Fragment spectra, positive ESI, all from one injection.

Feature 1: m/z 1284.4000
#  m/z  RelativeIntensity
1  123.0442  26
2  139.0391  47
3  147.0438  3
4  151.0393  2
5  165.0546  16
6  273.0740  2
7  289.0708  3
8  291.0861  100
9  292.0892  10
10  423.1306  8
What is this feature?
No annotation. Elutes at 82 s.

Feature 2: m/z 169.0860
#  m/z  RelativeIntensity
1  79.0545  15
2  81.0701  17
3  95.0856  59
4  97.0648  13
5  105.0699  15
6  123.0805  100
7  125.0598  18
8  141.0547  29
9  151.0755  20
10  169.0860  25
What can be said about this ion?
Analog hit: Terrein | CCCC1CC(=O)C(=O)C1=O | [M+H]+ | delta +14.0157 | +CH2. Ion C9H13O3+, neutral C9H12O3. The formula is firmer than the structure. Elutes at 100 s.
Assigned peaks: 169.0860: C9H13O3+ (precursor); 151.0755: C9H11O2+ (H2O lost); 125.0598: C7H9O2+ (C2H4O lost); 105.0699: C8H9+ (CH2O2 + H2O lost); 97.0648: C6H9O+ (C3H4O2 lost); 95.0856: C7H11+ (C2H2O3 lost); 81.0701: C6H9+ (C3H4O3 lost); 79.0545: C6H7+ (C3H6O3 lost)

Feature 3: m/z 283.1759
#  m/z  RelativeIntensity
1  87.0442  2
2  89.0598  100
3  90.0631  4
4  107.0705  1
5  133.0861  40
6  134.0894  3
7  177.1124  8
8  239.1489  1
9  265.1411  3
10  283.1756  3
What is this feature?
[M+H]+ of Hexaethylene glycol (C12H26O7); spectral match. O(CCO)CCOCCOCCOCCOCCO. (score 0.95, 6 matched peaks). Elutes at 89 s.
Assigned peaks: 283.1756: C12H27O7+ (precursor); 239.1489: C10H23O6+ (C2H4O lost); 177.1124: C8H17O4+; 133.0861: C6H13O3+; 89.0598: C4H9O2+; 87.0442: C4H7O2+

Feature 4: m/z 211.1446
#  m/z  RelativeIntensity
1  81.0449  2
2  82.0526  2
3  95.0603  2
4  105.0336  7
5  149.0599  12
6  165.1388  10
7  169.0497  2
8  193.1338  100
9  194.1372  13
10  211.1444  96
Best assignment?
C11H19N2O2+; most likely C11H18N2O2 as [M+H]+. No structure assigned. (p = 0.96). Elutes at 93 s.
Chance of each structure for C11H18N2O2 [M+H]+: 8-(1H-imidazol-5-yl)octanoic acid, O=C(O)CCCCCCCc1cnc[nH]1: 0.38; something else: 0.62
Assigned peaks: 211.1444: C11H19N2O2+ (precursor); 193.1338: C11H17N2O+ (H2O lost); 165.1388: C10H17N2+ (CH2O2 lost); 105.0336: C7H5O+

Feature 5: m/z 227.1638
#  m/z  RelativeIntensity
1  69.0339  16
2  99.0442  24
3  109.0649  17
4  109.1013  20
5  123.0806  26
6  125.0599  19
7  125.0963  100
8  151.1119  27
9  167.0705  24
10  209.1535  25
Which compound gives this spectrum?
Composition C13H23O3+; not identified further. (p = 1.00). Elutes at 91 s.
Assigned peaks: 209.1535: C13H21O2+ (H2O lost); 151.1119: C10H15O+ (C3H8O2 lost); 125.0963: C8H13O+; 125.0599: C7H9O2+; 109.1013: C8H13+; 109.0649: C7H9O+; 99.0442: C5H7O2+; 69.0339: C4H5O+

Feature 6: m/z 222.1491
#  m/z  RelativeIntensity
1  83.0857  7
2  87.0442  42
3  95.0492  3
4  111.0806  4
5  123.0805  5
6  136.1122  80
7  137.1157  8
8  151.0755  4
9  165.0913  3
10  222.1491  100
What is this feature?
Composition C13H20NO2+; not identified further. (p = 1.00). Elutes at 98 s.
Assigned peaks: 222.1491: C13H20NO2+ (precursor); 165.0913: C10H13O2+ (C3H7N lost); 151.0755: C9H11O2+ (C4H9N lost); 136.1122: C9H14N+ (C4H6O2 lost); 111.0806: C7H11O+; 87.0442: C4H7O2+; 83.0857: C6H11+

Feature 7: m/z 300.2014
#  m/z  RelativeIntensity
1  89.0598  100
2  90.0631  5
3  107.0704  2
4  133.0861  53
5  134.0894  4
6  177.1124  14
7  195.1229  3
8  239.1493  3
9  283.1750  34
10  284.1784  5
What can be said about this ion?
[M+NH4]+ of C12H26O7: Hexaethylene glycol, OCCOCCOCCOCCOCCOCCO. Class: Organooxygen compounds. (p = 0.94). Elutes at 89 s.
Chance of each structure for C12H26O7 [M+NH4]+: Hexaethylene glycol, OCCOCCOCCOCCOCCOCCO: 0.94; something else: 0.06
Assigned peaks: 283.1750: C12H27O7+ (NH3 lost); 133.0861: C6H13O3+; 89.0598: C4H9O2+

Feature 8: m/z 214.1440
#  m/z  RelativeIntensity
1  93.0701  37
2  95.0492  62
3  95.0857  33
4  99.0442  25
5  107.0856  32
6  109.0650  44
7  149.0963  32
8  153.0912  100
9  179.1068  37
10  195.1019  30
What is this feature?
C11H20NO3+; most likely C11H16O3 as [M+NH4]+. No structure assigned. (p = 0.95). Elutes at 89 s.
Assigned peaks: 179.1068: C11H15O2+ (H2O + NH3 lost); 153.0912: C9H13O2+ (C2H7NO lost); 149.0963: C10H13O+ (CH7NO2 lost); 109.0650: C7H9O+; 107.0856: C8H11+; 99.0442: C5H7O2+; 95.0857: C7H11+; 95.0492: C6H7O+; 93.0701: C7H9+

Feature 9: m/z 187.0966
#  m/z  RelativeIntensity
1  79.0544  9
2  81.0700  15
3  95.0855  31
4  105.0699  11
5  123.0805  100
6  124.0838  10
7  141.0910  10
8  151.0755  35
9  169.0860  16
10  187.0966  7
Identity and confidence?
Composition C9H15O4+; not identified further. (p = 1.00). Elutes at 99 s.
Assigned peaks: 187.0966: C9H15O4+ (precursor); 169.0860: C9H13O3+ (H2O lost); 151.0755: C9H11O2+ (2 H2O lost); 141.0910: C8H13O2+ (CH2O2 lost); 105.0699: C8H9+ (CH6O4 lost); 95.0855: C7H11+ (C2H4O4 lost); 81.0700: C6H9+; 79.0544: C6H7+

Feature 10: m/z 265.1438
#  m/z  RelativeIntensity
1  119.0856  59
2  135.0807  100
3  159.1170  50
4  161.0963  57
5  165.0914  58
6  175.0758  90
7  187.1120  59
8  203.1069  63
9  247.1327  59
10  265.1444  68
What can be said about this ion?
Composition C15H21O4+; not identified further. (p = 1.00). Elutes at 85 s.
Assigned peaks: 265.1444: C15H21O4+ (precursor); 247.1327: C15H19O3+ (H2O lost); 203.1069: C13H15O2+ (C2H6O2 lost); 187.1120: C13H15O+ (C2H6O3 lost); 175.0758: C11H11O2+ (C4H10O2 lost); 165.0914: C10H13O2+; 161.0963: C11H13O+; 159.1170: C12H15+; 135.0807: C9H11O+; 119.0856: C9H11+

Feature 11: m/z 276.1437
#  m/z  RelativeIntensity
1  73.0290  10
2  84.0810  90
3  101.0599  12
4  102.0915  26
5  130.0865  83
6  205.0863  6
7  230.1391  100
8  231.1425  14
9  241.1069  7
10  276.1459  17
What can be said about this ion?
C12H22NO6+; most likely C12H21NO6 as [M+H]+. No structure assigned. Class: Carboxylic acids and derivatives. (p = 0.86). Elutes at 82 s.
Assigned peaks: 276.1459: C12H22NO6+ (precursor); 241.1069: C12H17O5+ (H2O + NH3 lost); 230.1391: C11H20NO4+ (CH2O2 lost); 205.0863: C12H13O3+ (H9NO3 lost); 130.0865: C6H12NO2+; 102.0915: C5H12NO+; 101.0599: C5H9O2+; 84.0810: C5H10N+; 73.0290: C3H5O2+

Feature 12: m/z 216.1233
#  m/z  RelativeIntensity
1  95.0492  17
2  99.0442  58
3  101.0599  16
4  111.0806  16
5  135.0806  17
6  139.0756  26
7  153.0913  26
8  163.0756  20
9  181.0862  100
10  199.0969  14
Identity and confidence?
Composition C10H18NO4+; not identified further. (p = 1.00). Elutes at 75 s.
Assigned peaks: 199.0969: C10H15O4+ (NH3 lost); 181.0862: C10H13O3+ (H2O + NH3 lost); 163.0756: C10H11O2+ (2 H2O + NH3 lost); 153.0913: C9H13O2+ (CH5NO2 lost); 139.0756: C8H11O2+ (C2H7NO2 lost); 135.0806: C9H11O+ (CH7NO3 lost); 111.0806: C7H11O+; 101.0599: C5H9O2+; 99.0442: C5H7O2+; 95.0492: C6H7O+

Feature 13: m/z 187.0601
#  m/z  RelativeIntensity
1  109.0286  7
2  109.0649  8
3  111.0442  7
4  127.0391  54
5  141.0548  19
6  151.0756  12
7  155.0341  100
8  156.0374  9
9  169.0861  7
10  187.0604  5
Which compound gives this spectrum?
C8H11O5+; most likely C8H10O5 as [M+H]+. No structure assigned. (p = 0.96). Elutes at 90 s.
Chance of each structure for C8H10O5 [M+H]+: 5,6-dimethoxybenzene-1,2,4-triol, COc1c(O)cc(O)c(O)c1OC: 0.08; 3,6-dimethoxybenzene-1,2,4-triol, COc1cc(O)c(OC)c(O)c1O (in silico): 0.07; 2,4-dimethoxybenzene-1,3,5-triol, COc1c(O)cc(O)c(OC)c1O: 0.04; 4R-Talactone B, COC(=O)CC1=C(O)C(=O)OC1C: 0.04; something else: 0.77
Assigned peaks: 187.0604: C8H11O5+ (precursor); 155.0341: C7H7O4+ (CH4O lost); 141.0548: C7H9O3+ (CH2O2 lost); 127.0391: C6H7O3+ (C2H4O2 lost); 111.0442: C6H7O2+ (C2H4O3 lost); 109.0649: C7H9O+ (CH2O4 lost); 109.0286: C6H5O2+ (C2H6O3 lost)

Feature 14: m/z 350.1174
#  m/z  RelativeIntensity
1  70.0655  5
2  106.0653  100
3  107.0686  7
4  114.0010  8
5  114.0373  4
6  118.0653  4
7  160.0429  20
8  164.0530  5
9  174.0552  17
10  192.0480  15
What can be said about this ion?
Ampicillin, C16H19N3O4S, [M+H]+, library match (level 2). SMILES CC1(C)SC2C(NC(=O)C(N)c3ccccc3)C(=O)N2C1C(=O)O. Class: Organoheterocyclic compounds / Lactams. Elutes at 85 s.
Assigned peaks: 192.0480: C10H10NOS+; 174.0552: C10H8NO2+; 164.0530: C9H10NS+; 160.0429: C6H10NO2S+; 118.0653: C8H8N+; 114.0373: C5H8NS+; 114.0010: C4H4NOS+; 106.0653: C7H8N+; 70.0655: C4H8N+

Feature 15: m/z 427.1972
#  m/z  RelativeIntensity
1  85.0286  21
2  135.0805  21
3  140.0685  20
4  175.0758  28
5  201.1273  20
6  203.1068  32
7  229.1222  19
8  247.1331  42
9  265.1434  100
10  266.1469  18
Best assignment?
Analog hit: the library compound | CC(C=CC1(O)C2(C)COC1(C)CC(OC1OC(CO)C(O)C(O)C1O)C2)=CC(=O)O | [M+H]+ | delta -18.0106 | -H2O. That gives C21H31O9+. The formula is firmer than the structure. Elutes at 88 s.
Assigned peaks: 265.1434: C15H21O4+; 247.1331: C15H19O3+; 229.1222: C15H17O2+; 201.1273: C14H17O+; 175.0758: C11H11O2+; 135.0805: C9H11O+; 85.0286: C4H5O2+

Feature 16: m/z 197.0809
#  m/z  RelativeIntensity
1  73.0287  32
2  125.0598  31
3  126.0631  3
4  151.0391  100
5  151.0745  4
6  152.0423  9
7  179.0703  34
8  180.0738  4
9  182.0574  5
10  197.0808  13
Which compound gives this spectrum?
Composition C10H13O4+; not identified further. Class: Organooxygen compounds. (p = 1.00). Elutes at 97 s.
Assigned peaks: 197.0808: C10H13O4+ (precursor); 179.0703: C10H11O3+ (H2O lost); 151.0745: C9H11O2+ (CH2O2 lost); 151.0391: C8H7O3+ (C2H6O lost); 125.0598: C7H9O2+ (C3H4O2 lost); 73.0287: C3H5O2+

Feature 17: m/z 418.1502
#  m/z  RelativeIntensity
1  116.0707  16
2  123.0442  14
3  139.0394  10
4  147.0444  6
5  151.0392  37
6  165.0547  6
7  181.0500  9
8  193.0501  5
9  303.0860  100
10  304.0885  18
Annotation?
C21H24NO8+; most likely C21H23NO8 as [M+H]+. No structure assigned. (p = 0.98). Elutes at 87 s.
Chance of each structure for C21H23NO8 [M+H]+: O=C(O)C1CCCN1Cc1c(O)cc(O)c2c1OC(c1ccc(O)c(O)c1)C(O)C2 (in silico): 0.17; something else: 0.83
Assigned peaks: 303.0860: C16H15O6+; 193.0501: C10H9O4+; 181.0500: C9H9O4+; 165.0547: C9H9O3+; 151.0392: C8H7O3+; 147.0444: C9H7O2+; 139.0394: C7H7O3+; 123.0442: C7H7O2+; 116.0707: C5H10NO2+

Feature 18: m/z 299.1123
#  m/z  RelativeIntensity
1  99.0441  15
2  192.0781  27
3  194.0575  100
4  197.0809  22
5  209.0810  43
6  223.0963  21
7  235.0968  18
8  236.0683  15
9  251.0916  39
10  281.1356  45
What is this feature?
Composition C14H19O7+; not identified further. (p = 0.98). Elutes at 99 s.
Chance of each structure for C14H20O8 [M+H-H2O]+: COc1cc(OC2OC(CO)C(O)C2O)cc(OC)c1OC (in silico): 0.08; COc1cc(OC2OCC(O)C(O)C2O)cc(OC)c1OC (in silico): 0.04; something else: 0.88
Assigned peaks: 251.0916: C13H15O5+ (CH4O2 lost); 236.0683: C12H12O5+•; 235.0968: C13H15O4+ (CH2O2 + H2O lost); 223.0963: C12H15O4+ (C2H4O3 lost); 209.0810: C11H13O4+ (C3H6O3 lost); 197.0809: C10H13O4+; 194.0575: C10H10O4+•; 192.0781: C11H12O3+•; 99.0441: C5H7O2+

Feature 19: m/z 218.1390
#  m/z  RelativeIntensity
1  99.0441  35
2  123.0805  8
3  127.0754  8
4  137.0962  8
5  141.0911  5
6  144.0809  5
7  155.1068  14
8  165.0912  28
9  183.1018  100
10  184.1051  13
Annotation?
C10H20NO4+; most likely C10H16O4 as [M+NH4]+. No structure assigned. (p = 0.99). Elutes at 85 s.
Chance of each structure for C10H16O4 [M+NH4]+: 6,9-dioxo-decanoic acid, CC(=O)CCC(=O)CCCCC(=O)O: 0.18; something else: 0.82
Assigned peaks: 183.1018: C10H15O3+ (H2O + NH3 lost); 165.0912: C10H13O2+ (2 H2O + NH3 lost); 155.1068: C9H15O2+ (CH5NO2 lost); 141.0911: C8H13O2+ (C2H7NO2 lost); 137.0962: C9H13O+ (CH7NO3 lost); 127.0754: C7H11O2+ (C3H9NO2 lost); 99.0441: C5H7O2+

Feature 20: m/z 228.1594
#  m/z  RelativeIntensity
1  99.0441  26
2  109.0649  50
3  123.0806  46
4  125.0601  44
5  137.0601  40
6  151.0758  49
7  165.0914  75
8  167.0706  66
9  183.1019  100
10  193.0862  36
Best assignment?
Composition C12H22NO3+; not identified further. (p = 1.00). Elutes at 85 s.
Assigned peaks: 183.1019: C10H15O3+ (C2H7N lost); 165.0914: C10H13O2+ (C2H9NO lost); 151.0758: C9H11O2+ (C3H11NO lost); 125.0601: C7H9O2+; 109.0649: C7H9O+; 99.0441: C5H7O2+

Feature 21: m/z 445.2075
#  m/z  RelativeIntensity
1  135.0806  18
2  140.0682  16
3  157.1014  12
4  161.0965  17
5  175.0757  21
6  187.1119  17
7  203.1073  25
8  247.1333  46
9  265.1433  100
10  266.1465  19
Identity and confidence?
[M+H]+ of C21H32O10; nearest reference CC(C=CC1(O)C2(C)COC1(C)CC(OC1OC(CO)C(O)C(O)C1O)C2)=CC(=O)O, or a close isomer. Compound class: Lipids and lipid-like molecules / Prenol lipids. Elutes at 88 s.
Assigned peaks: 265.1433: C15H21O4+; 247.1333: C15H19O3+; 187.1119: C13H15O+; 175.0757: C11H11O2+; 161.0965: C11H13O+; 157.1014: C12H13+; 135.0806: C9H11O+

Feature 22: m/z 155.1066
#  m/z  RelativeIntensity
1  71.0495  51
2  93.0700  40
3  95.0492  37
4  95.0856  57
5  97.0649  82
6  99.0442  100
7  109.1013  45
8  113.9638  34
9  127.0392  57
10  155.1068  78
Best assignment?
Composition C9H15O2+; not identified further. Possibly formed in the source. (p = 1.00). Elutes at 87 s.
Assigned peaks: 155.1068: C9H15O2+ (precursor); 109.1013: C8H13+ (CH2O2 lost); 99.0442: C5H7O2+ (C4H8 lost); 97.0649: C6H9O+ (C3H6O lost); 95.0856: C7H11+ (C2H4O2 lost); 95.0492: C6H7O+ (C3H8O lost); 93.0700: C7H9+ (C2H6O2 lost); 71.0495: C4H7O+ (C5H8O lost)

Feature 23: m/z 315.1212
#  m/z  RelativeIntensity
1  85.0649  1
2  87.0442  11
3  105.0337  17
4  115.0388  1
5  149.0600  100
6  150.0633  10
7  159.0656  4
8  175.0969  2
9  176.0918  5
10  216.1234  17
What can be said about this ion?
Unassigned. Elutes at 77 s.

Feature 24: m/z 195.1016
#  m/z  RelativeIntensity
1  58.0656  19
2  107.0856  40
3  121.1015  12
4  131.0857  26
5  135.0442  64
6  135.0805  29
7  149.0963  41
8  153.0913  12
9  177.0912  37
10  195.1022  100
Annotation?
Composition C11H15O3+; not identified further. (p = 1.00). Elutes at 74 s.
Assigned peaks: 195.1022: C11H15O3+ (precursor); 177.0912: C11H13O2+ (H2O lost); 153.0913: C9H13O2+ (C2H2O lost); 149.0963: C10H13O+ (CH2O2 lost); 135.0805: C9H11O+ (C2H4O2 lost); 135.0442: C8H7O2+ (C3H8O lost); 131.0857: C10H11+ (CH2O2 + H2O lost); 121.1015: C9H13+ (C2H2O3 lost); 107.0856: C8H11+ (C3H4O3 lost)

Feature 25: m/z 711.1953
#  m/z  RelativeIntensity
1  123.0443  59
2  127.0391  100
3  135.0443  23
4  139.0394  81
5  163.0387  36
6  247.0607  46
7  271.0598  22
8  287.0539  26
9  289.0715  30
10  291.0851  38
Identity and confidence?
C35H35O16+; most likely C35H34O16 as [M+H]+. No structure assigned. (p = 0.95). Elutes at 86 s.
Chance of each structure for C35H34O16 [M+H]+: Oc1cc(O)c2c(c1)OC(c1ccc(O)c(O)c1)C(OC1OCC(O)C(O)C1O)C2c1c(O)cc(O)c2c1OC(c1ccc(O)c(O)c1)C(O)C2 (in silico): 0.16; Oc1cc(O)c2c(c1)OC(c1ccc(O)c(O)c1)C(O)C2c1c(OC2OCC(O)C(O)C2O)cc(O)c2c1OC(c1ccc(O)c(O)c1)C(O)C2: 0.06; something else: 0.78
Assigned peaks: 291.0851: C15H15O6+; 289.0715: C15H13O6+; 287.0539: C15H11O6+; 271.0598: C15H11O5+; 247.0607: C13H11O5+; 163.0387: C9H7O3+; 139.0394: C7H7O3+; 135.0443: C8H7O2+; 127.0391: C6H7O3+; 123.0443: C7H7O2+

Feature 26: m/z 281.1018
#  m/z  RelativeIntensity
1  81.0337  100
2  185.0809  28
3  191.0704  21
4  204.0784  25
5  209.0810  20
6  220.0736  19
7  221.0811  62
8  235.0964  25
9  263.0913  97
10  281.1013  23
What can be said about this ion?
Composition C14H17O6+; not identified further. (p = 0.99). Elutes at 98 s.
Assigned peaks: 281.1013: C14H17O6+ (precursor); 263.0913: C14H15O5+ (H2O lost); 235.0964: C13H15O4+ (CH2O2 lost); 221.0811: C12H13O4+ (C2H4O2 lost); 220.0736: C12H12O4+•; 209.0810: C11H13O4+ (C3H4O2 lost); 204.0784: C12H12O3+•; 191.0704: C11H11O3+ (C3H6O3 lost); 185.0809: C9H13O4+ (C5H4O2 lost); 81.0337: C5H5O+

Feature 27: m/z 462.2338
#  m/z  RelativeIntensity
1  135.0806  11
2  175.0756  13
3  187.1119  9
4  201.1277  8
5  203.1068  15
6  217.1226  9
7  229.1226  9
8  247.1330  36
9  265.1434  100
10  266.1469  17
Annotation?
C21H36NO10+; most likely C21H32O10 as [M+NH4]+. No structure assigned. Class: Prenol lipids. (p = 0.99). Elutes at 87 s.
Chance of each structure for C21H32O10 [M+NH4]+: dihydrophaseic acid 4-O-glucoside, CC(C=CC1(O)C2(C)COC1(C)CC(OC1OC(CO)C(O)C(O)C1O)C2)=CC(=O)O: 0.28; CC1C2(OC3OC(CO)C(O)C(O)C3O)CC34CC(=O)OC3(CC(O)C4C)C1(C)CO2: 0.05; something else: 0.67
Assigned peaks: 265.1434: C15H21O4+; 247.1330: C15H19O3+; 229.1226: C15H17O2+; 217.1226: C14H17O2+; 203.1068: C13H15O2+; 201.1277: C14H17O+; 187.1119: C13H15O+; 175.0756: C11H11O2+; 135.0806: C9H11O+

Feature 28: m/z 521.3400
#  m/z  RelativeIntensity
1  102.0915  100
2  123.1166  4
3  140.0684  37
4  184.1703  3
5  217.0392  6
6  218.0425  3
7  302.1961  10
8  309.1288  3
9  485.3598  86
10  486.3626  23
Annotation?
Not annotated. Elutes at 92 s.

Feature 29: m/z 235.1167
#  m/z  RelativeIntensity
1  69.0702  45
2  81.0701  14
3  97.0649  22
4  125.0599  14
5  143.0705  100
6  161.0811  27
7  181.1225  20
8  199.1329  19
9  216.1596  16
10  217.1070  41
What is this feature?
Ion formula probably C10H19O6+. (p = 0.57). Elutes at 96 s.
Assigned peaks: 217.1070: C10H17O5+ (H2O lost); 161.0811: C7H13O4+ (C3H6O2 lost); 143.0705: C7H11O3+ (C3H8O3 lost); 125.0599: C7H9O2+; 97.0649: C6H9O+; 81.0701: C6H9+; 69.0702: C5H9+

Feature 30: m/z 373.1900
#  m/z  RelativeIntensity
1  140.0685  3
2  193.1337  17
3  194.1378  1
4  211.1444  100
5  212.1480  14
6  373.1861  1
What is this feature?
Unknown. Elutes at 83 s.

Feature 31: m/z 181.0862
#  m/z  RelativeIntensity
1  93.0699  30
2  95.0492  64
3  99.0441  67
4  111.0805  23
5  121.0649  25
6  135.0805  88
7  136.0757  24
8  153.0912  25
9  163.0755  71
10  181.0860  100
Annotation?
Composition C10H13O3+; not identified further. (p = 1.00). Elutes at 99 s.
Assigned peaks: 181.0860: C10H13O3+ (precursor); 163.0755: C10H11O2+ (H2O lost); 153.0912: C9H13O2+ (CO lost); 135.0805: C9H11O+ (CH2O2 lost); 121.0649: C8H9O+ (C2H4O2 lost); 111.0805: C7H11O+ (C3H2O2 lost); 99.0441: C5H7O2+ (C5H6O lost); 95.0492: C6H7O+ (C4H6O2 lost); 93.0699: C7H9+ (C3H4O3 lost)

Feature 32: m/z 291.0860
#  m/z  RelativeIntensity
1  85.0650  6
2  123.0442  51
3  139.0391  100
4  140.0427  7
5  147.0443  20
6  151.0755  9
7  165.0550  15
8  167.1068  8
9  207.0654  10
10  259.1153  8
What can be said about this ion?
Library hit: epicatechin; C15H14O6; [M+H]+; c1(O)cc(O)cc2c1CC(O)C(c1ccc(O)c(O)c1)O2. Alternative with the same formula: 3`,4,4`,5,7-Pentahydroxyflavan (Oc1cc(O)c2c(c1)OC(c1ccc(O)c(O)c1)CC2O). Belongs to Flavonoids. Elutes at 76 s.
Assigned peaks: 207.0654: C11H11O4+ (C4H4O2 lost); 165.0550: C9H9O3+; 147.0443: C9H7O2+; 139.0391: C7H7O3+; 123.0442: C7H7O2+

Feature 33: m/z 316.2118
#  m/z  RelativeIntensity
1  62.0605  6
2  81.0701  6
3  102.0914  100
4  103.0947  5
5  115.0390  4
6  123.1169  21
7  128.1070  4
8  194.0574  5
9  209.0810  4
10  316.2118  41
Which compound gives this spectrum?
C16H30NO5+; most likely C16H29NO5 as [M+H]+. No structure assigned. Class: Fatty Acyls. (p = 0.90). Elutes at 97 s.
Chance of each structure for C16H29NO5 [M+H]+: COC(=O)CCC(=O)OCCN1C(C)(C)CC(O)CC1(C)C: 0.11; CC1(C)CC(OC(=O)CCCC(=O)O)CC(C)(C)N1CCO (in silico): 0.03; COC(=O)CCC(=O)OC1CC(C)(C)N(CCO)C(C)(C)C1 (in silico): 0.03; something else: 0.83
Assigned peaks: 316.2118: C16H30NO5+ (precursor); 123.1169: C9H15+; 115.0390: C5H7O3+; 102.0914: C5H12NO+; 81.0701: C6H9+; 62.0605: C2H8NO+

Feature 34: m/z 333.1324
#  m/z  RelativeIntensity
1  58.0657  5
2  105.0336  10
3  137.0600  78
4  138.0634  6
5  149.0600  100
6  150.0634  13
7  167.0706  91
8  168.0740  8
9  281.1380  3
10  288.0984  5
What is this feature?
Composition C18H21O6+; not identified further. (p = 1.00). Elutes at 92 s.
Assigned peaks: 167.0706: C9H11O3+; 149.0600: C9H9O2+; 137.0600: C8H9O2+; 105.0336: C7H5O+

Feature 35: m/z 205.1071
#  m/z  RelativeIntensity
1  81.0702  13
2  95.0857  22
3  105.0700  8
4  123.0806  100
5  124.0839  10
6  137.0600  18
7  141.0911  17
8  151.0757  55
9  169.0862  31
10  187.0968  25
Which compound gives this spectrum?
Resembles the [M+H]+ spectrum of Hydroxysebacic acid (O=C(O)CCCCCCC(O)CC(=O)O, m/z 219.1227); the precursor differs by -CH2. Ion C9H17O5+, neutral C9H16O5. Treat the relationship as a lead only. Elutes at 81 s.
Assigned peaks: 187.0968: C9H15O4+ (H2O lost); 169.0862: C9H13O3+ (2 H2O lost); 151.0757: C9H11O2+ (3 H2O lost); 141.0911: C8H13O2+ (CH2O2 + H2O lost); 105.0700: C8H9+; 95.0857: C7H11+; 81.0702: C6H9+

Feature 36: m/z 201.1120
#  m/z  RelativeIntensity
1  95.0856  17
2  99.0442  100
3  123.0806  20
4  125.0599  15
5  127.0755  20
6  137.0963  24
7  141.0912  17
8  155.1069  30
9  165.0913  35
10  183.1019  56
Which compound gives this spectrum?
Composition C10H17O4+; not identified further. (p = 1.00). Elutes at 88 s.
Assigned peaks: 183.1019: C10H15O3+ (H2O lost); 165.0913: C10H13O2+ (2 H2O lost); 155.1069: C9H15O2+ (CH2O2 lost); 141.0912: C8H13O2+ (C2H4O2 lost); 137.0963: C9H13O+ (CH2O2 + H2O lost); 127.0755: C7H11O2+ (C3H6O2 lost); 125.0599: C7H9O2+ (C3H8O2 lost); 99.0442: C5H7O2+; 95.0856: C7H11+

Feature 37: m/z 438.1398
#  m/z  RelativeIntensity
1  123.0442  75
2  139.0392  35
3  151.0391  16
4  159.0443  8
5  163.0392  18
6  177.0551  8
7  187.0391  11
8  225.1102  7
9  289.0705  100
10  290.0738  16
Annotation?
C20H24NO10+; most likely C20H20O10 as [M+NH4]+. No structure assigned. Class: Flavonoids. (p = 0.99). Elutes at 79 s.
Assigned peaks: 289.0705: C15H13O6+; 187.0391: C11H7O3+; 177.0551: C10H9O3+; 163.0392: C9H7O3+; 159.0443: C10H7O2+; 151.0391: C8H7O3+; 139.0392: C7H7O3+; 123.0442: C7H7O2+

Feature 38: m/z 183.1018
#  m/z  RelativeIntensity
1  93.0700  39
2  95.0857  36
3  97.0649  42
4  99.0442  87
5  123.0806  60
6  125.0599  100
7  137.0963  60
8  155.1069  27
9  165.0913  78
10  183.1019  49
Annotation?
Composition C10H15O3+; not identified further. (p = 1.00) Co-elutes with scan 36, which gives this ion as a fragment: possibly formed in the source. Elutes at 84 s.
Assigned peaks: 183.1019: C10H15O3+ (precursor); 165.0913: C10H13O2+ (H2O lost); 155.1069: C9H15O2+ (CO lost); 137.0963: C9H13O+ (CH2O2 lost); 125.0599: C7H9O2+ (C3H6O lost); 99.0442: C5H7O2+ (C5H8O lost); 97.0649: C6H9O+ (C4H6O2 lost); 95.0857: C7H11+ (C3H4O3 lost); 93.0700: C7H9+ (C3H6O3 lost)

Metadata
Organism or sample type: Homo sapiens
Acquired on: Q Exactive
Method: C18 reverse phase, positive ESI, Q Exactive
Extract: ethanol-water (9:1)
Time: day 2
Material: oral cavity swab
Repository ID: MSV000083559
